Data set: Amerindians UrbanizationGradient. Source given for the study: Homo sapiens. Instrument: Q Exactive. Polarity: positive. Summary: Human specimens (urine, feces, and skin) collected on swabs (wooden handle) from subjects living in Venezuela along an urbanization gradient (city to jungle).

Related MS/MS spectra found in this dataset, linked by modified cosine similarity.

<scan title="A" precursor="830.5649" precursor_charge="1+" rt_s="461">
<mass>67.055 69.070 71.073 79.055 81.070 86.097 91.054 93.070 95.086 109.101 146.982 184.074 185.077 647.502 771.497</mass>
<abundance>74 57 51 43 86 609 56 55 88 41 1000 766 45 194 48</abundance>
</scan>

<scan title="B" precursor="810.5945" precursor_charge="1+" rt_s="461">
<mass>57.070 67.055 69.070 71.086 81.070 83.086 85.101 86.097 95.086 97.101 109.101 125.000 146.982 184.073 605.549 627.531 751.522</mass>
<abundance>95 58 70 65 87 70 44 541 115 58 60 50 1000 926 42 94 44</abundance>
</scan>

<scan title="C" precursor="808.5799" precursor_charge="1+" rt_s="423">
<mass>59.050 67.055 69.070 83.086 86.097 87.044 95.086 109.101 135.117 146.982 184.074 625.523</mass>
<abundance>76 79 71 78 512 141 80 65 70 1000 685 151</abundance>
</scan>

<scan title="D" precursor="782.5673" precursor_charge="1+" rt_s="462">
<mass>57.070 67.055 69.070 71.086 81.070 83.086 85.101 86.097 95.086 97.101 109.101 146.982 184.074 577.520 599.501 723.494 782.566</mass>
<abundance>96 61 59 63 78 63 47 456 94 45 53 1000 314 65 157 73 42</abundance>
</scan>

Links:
B = D +C2H4 (28.027)
A = D +C4 (47.998)
C = D +C2H2 (26.013)

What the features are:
D: Lipid PC 34:1 (C42H82NO8P, [M+Na]+); chains and positions are not fixed. (p = 0.93)
B: Peaks explained: 146.982 C2H5NaO4P+, 95.086 C7H11+, 86.097 C5H12N+. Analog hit: PC 34:1 | [M+Na]+ | delta +28.0313 | +C2H4. So [M+Na]+ of C44H86NO8P. The scaffold is a hypothesis.
A: C46H82NNaO8P+; most likely C46H82NO8P as [M+Na]+. No structure assigned. Likely class: Glycerophospholipids. (p = 0.92)
C: C44H84NNaO8P+ fits the precursor and fragments; [M+Na]+ of C44H84NO8P. Structure not assigned.
